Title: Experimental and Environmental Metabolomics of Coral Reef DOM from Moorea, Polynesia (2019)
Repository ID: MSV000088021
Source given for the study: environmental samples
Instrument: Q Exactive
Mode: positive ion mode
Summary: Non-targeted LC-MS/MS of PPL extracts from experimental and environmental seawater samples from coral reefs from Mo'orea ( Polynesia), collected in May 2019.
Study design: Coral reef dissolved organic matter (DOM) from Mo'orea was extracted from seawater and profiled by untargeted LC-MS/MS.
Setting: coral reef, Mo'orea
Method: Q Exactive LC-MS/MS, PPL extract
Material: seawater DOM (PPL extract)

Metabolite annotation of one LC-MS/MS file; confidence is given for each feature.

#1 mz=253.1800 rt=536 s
very strong (> 70 %)	85.0650 [C5H9O+], 121.1012 [C9H13+], 235.1694 [C15H23O2+ loss of H2O]
strong (30–70 %)	87.0442 [C4H7O2+], 93.0699 [C7H9+], 107.0856 [C8H11+], 113.0598 [C6H9O2+], 119.0856 [C9H11+], 133.1013 [C10H13+], 175.1483 [C13H19+ loss of C2H6O3], 177.1275 [C12H17O+ loss of C3H8O2], 203.1433 [C14H19O+ loss of CH6O2], 217.1590 [C15H21O+ loss of 2 H2O], 221.1536 [C14H21O2+ loss of CH4O]
Annotation?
C15H25O3+; most likely C15H24O3 as [M+H]+. No structure assigned.

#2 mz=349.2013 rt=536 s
very strong (> 70 %)	331.1908 [C20H27O4+ loss of H2O], 349.2009 [C20H29O5+ (precursor)]
strong (30–70 %)	135.0806 [C9H11O+], 271.1696 [C18H23O2+ loss of C2H6O3], 285.1847 [C19H25O2+ loss of CH2O2 + H2O], 313.1804 [C20H25O3+ loss of 2 H2O]
medium (10–30 %)	95.0856 [C7H11+], 107.0858 [C8H11+], 109.1013 [C8H13+], 119.0856 [C9H11+], 121.1015 [C9H13+], 145.1013 [C11H13+], 159.1171 [C12H15+], 303.1963 [C19H27O3+ loss of CH2O2]
What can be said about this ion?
Composition C20H29O5+; not identified further.

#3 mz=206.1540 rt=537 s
very strong (> 70 %)	133.0649 [C9H9O+ loss of C4H11N], 206.1541 [C13H20NO+ (precursor)]
medium (10–30 %)	100.0758 [C5H10NO+]
weak (≤ 10 %)	119.0493 [C8H7O+ loss of C5H13N], 123.0805
Best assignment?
C13H20NO+; most likely C13H19NO as [M+H]+. No structure assigned. Likely class: Benzene and substituted derivatives.

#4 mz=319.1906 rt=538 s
very strong (> 70 %)	319.1903 [C19H27O4+ (precursor)]
strong (30–70 %)	107.0857 [C8H11+], 121.1012 [C9H13+], 145.1012 [C11H13+], 301.1801 [C19H25O3+ loss of H2O]
medium (10–30 %)	81.0701 [C6H9+], 95.0855 [C7H11+], 109.1014 [C8H13+], 119.0857 [C9H11+], 133.1013 [C10H13+], 159.1172 [C12H15+], 171.1168 [C13H15+], 273.1852 [C18H25O2+ loss of CH2O2], 283.1697 [C19H23O2+ loss of 2 H2O]
What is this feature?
Composition C19H27O4+; not identified further.

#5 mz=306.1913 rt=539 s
very strong (> 70 %)	169.1224 [C10H17O2+]
strong (30–70 %)	229.1436 [C12H21O4+ loss of C2H7NO2], 257.1385 [C13H21O5+ loss of CH7NO]
medium (10–30 %)	109.1012 [C8H13+], 137.0962 [C9H13O+], 165.0912 [C10H13O2+], 197.1172 [C11H17O3+]
weak (≤ 10 %)	81.0702, 95.0855, 119.0856 [C9H11+], 179.1069 [C11H15O2+], 215.1278, 271.1692, 289.1798
What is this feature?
C14H28NO6+; most likely C14H24O6 as [M+NH4]+. No structure assigned.

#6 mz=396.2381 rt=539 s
very strong (> 70 %)	361.2014 [C21H29O5+ loss of H2O + NH3]
strong (30–70 %)	101.0598 [C5H9O2+], 133.1013 [C10H13+], 283.1692 [C19H23O2+], 301.1799 [C19H25O3+ loss of C2H9NO3], 315.1960 [C20H27O3+ loss of CH7NO3], 329.1754 [C20H25O4+ loss of CH9NO2], 333.2067 [C20H29O4+ loss of CH5NO2], 343.1909 [C21H27O4+ loss of 2 H2O + NH3], 347.1486, 347.1858 [C20H27O5+ loss of CH7NO], 361.1632, 379.1714, 379.2178
Which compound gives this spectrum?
C21H34NO6+; most likely C21H30O6 as [M+NH4]+. No structure assigned.

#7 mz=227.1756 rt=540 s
very strong (> 70 %)	100.1121 [C6H14N+]
strong (30–70 %)	209.1650 [C12H21N2O+ loss of H2O], 227.1756 [C12H23N2O2+ (precursor)]
weak (≤ 10 %)	83.0857 [C6H11+]
Which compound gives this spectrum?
Composition C12H23N2O2+; not identified further.

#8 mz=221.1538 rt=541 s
very strong (> 70 %)	95.0492 [C6H7O+]
strong (30–70 %)	93.0700 [C7H9+], 203.1433 [C14H19O+ loss of H2O], 221.1536 [C14H21O2+ (precursor)]
medium (10–30 %)	95.0856 [C7H11+], 105.0700 [C8H9+], 107.0856 [C8H11+], 119.0856 [C9H11+], 123.0805 [C8H11O+ loss of C6H10O], 145.1012 [C11H13+ loss of C3H8O2], 161.0963 [C11H13O+ loss of C3H8O], 161.1327 [C12H17+ loss of C2H4O2], 175.1483 [C13H19+ loss of CH2O2], 185.1326 [C14H17+ loss of 2 H2O]
Best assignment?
Composition C14H21O2+; not identified further.

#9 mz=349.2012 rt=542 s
very strong (> 70 %)	349.2008 [C20H29O5+ (precursor)]
strong (30–70 %)	107.0856 [C8H11+], 313.1797 [C20H25O3+ loss of 2 H2O], 331.1905 [C20H27O4+ loss of H2O]
medium (10–30 %)	81.0701 [C6H9+], 95.0856 [C7H11+], 105.0699 [C8H9+], 119.0857 [C9H11+], 145.1013 [C11H13+], 171.1171 [C13H15+], 257.1535 [C17H21O2+ loss of C3H8O3], 271.1696 [C18H23O2+ loss of C2H6O3], 285.1855 [C19H25O2+ loss of CH2O2 + H2O], 332.1943
What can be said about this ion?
Composition C20H29O5+; not identified further.

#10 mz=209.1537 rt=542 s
very strong (> 70 %)	95.0856 [C7H11+], 107.0856 [C8H11+], 133.1013 [C10H13+ loss of C3H8O2]
strong (30–70 %)	81.0701 [C6H9+], 105.0700 [C8H9+], 131.0856 [C10H11+ loss of C3H10O2], 151.1119 [C10H15O+ loss of C3H6O], 173.1326 [C13H17+ loss of 2 H2O], 191.1430 [C13H19O+ loss of H2O], 209.1529 [C13H21O2+ (precursor)]
medium (10–30 %)	85.0649 [C5H9O+], 93.0700 [C7H9+], 97.0649 [C6H9O+], 149.1326 [C11H17+ loss of C2H4O2]
Annotation?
Composition C13H21O2+; not identified further.

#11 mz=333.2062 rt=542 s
very strong (> 70 %)	315.1961 [C20H27O3+ loss of H2O], 333.2063 [C20H29O4+ (precursor)]
strong (30–70 %)	81.0701 [C6H9+], 107.0857 [C8H11+], 135.0806 [C9H11O+], 145.1012 [C11H13+], 297.1849 [C20H25O2+ loss of 2 H2O], 315.1595
medium (10–30 %)	93.0699 [C7H9+], 109.0650 [C7H9O+], 121.1012 [C9H13+], 133.1011 [C10H13+], 153.0914 [C9H13O2+], 159.1169 [C12H15+]
Identity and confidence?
Composition C20H29O4+; not identified further.

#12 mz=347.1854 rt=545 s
very strong (> 70 %)	347.1847 [C20H27O5+ (precursor)]
strong (30–70 %)	329.1749 [C20H25O4+ loss of H2O]
medium (10–30 %)	95.0493 [C6H7O+], 95.0855 [C7H11+], 97.0649 [C6H9O+], 107.0856 [C8H11+], 119.0856 [C9H11+], 123.0806 [C8H11O+], 133.1013 [C10H13+], 157.1010 [C12H13+], 159.1171 [C12H15+], 269.1539 [C18H21O2+ loss of C2H6O3], 283.1692 [C19H23O2+ loss of CH2O2 + H2O], 301.1803 [C19H25O3+ loss of CH2O2]
Best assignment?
Composition C20H27O5+; not identified further.

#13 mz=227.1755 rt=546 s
very strong (> 70 %)	100.1121 [C6H14N+]
strong (30–70 %)	209.1650 [C12H21N2O+ loss of H2O], 227.1756 [C12H23N2O2+ (precursor)]
weak (≤ 10 %)	83.0857 [C6H11+]
Annotation?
Composition C12H23N2O2+; not identified further.

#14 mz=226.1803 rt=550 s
very strong (> 70 %)	180.1748 [C12H22N+ loss of CH2O2], 226.1802 [C13H24NO2+ (precursor)]
strong (30–70 %)	91.0543 [C7H7+], 163.1483 [C12H19+ loss of CH5NO2]
medium (10–30 %)	81.0701 [C6H9+], 83.0857 [C6H11+], 93.0699 [C7H9+], 95.0856 [C7H11+], 97.1013 [C7H13+], 107.0856 [C8H11+], 121.1012 [C9H13+], 181.1587 [C12H21O+ loss of CH3NO], 198.1853, 208.1696 [C13H22NO+ loss of H2O]
What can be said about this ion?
Level 3: related to the [M+H-H2O]+ ion of Brassylic acid, O=C(O)CCCCCCCCCCCC(=O)O, with +HN -O (-0.9840 Da). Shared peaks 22, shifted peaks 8. Ion formula C13H24NO2+. Probably O replaced by NH (such as acid to amide); the site is not known. The formula is firmer than the structure.

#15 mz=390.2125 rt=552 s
very strong (> 70 %)	187.0967 [C9H15O4+], 373.1863 [C18H29O8+ loss of NH3]
strong (30–70 %)	111.0442 [C6H7O2+]
medium (10–30 %)	101.0598 [C5H9O2+], 129.0547 [C6H9O3+], 169.0862 [C9H13O3+], 227.1280 [C12H19O4+]
weak (≤ 10 %)	83.0493 [C5H7O+], 95.0856, 141.0910, 147.0653 [C6H11O4+], 245.1385 [C12H21O5+]
Annotation?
Composition C18H32NO8+; not identified further.

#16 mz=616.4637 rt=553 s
very strong (> 70 %)	117.0911 [C6H13O2+]
strong (30–70 %)	175.1331 [C9H19O3+]
medium (10–30 %)	115.0754 [C6H11O2+], 233.1750 [C12H25O4+]
weak (≤ 10 %)	97.0649, 99.0806 [C6H11O+], 101.0962 [C6H13O+], 251.1861, 291.2171, 599.4357
Which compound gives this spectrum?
PPG (10), CC(O)COC(C)COC(C)COC(C)COC(C)COC(C)COC(C)COC(C)COC(C)COC(C)CO or a close isomer (C30H62O11, [M+NH4]+).
Ranked candidates for C30H62O11 [M+NH4]+: PPG (10), CC(O)COC(C)COC(C)COC(C)COC(C)COC(C)COC(C)COC(C)COC(C)COC(C)CO, p=0.48; CC(O)COC(C)COC(C)COC(C)COC(C)COCC(C)OCC(C)OCC(C)OCC(C)OCC(C)O, p=0.10; not listed, p=0.42

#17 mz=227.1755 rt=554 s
very strong (> 70 %)	100.1121 [C6H14N+]
strong (30–70 %)	209.1650 [C12H21N2O+ loss of H2O], 227.1756 [C12H23N2O2+ (precursor)]
weak (≤ 10 %)	83.0857 [C6H11+], 153.0548, 195.1016, 210.1854
Identity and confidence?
Composition C12H23N2O2+; not identified further.

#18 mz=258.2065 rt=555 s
very strong (> 70 %)	226.1804 [C13H24NO2+ loss of CH4O]
medium (10–30 %)	163.1483 [C12H19+ loss of C2H9NO3], 180.1748 [C12H22N+ loss of C2H6O3]
weak (≤ 10 %)	81.0701 [C6H9+], 83.0857 [C6H11+], 95.0856 [C7H11+], 97.1013 [C7H13+], 107.0856 [C8H11+], 121.1013 [C9H13+], 173.1327 [C13H17+ loss of CH11NO3], 181.1588 [C12H21O+ loss of C2H7NO2], 198.1854 [C12H24NO+ loss of C2H4O2], 208.1698 [C13H22NO+ loss of CH6O2], 223.1694 [C14H23O2+ loss of H2O + NH3]
What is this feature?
Composition C14H28NO3+; not identified further.

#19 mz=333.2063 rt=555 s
very strong (> 70 %)	333.2056 [C20H29O4+ (precursor)]
strong (30–70 %)	81.0702 [C6H9+], 83.0494 [C5H7O+], 93.0700 [C7H9+], 95.0856 [C7H11+], 105.0699 [C8H9+], 107.0856 [C8H11+], 109.1012 [C8H13+], 119.0857 [C9H11+], 121.1013 [C9H13+], 145.1013 [C11H13+], 157.1014 [C12H13+], 159.1172 [C12H15+], 315.1956 [C20H27O3+ loss of H2O]
Identity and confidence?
Composition C20H29O4+; not identified further.

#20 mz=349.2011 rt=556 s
very strong (> 70 %)	349.2000 [C20H29O5+ (precursor)]
strong (30–70 %)	85.0649 [C5H9O+], 107.0856 [C8H11+], 119.0857 [C9H11+], 121.1013 [C9H13+], 123.0805 [C8H11O+], 221.1151, 331.1909 [C20H27O4+ loss of H2O]
medium (10–30 %)	95.0858 [C7H11+], 133.1014 [C10H13+], 157.1014 [C12H13+], 163.1119 [C11H15O+], 271.1689 [C18H23O2+ loss of C2H6O3], 332.1937
What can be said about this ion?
Composition C20H29O5+; not identified further.
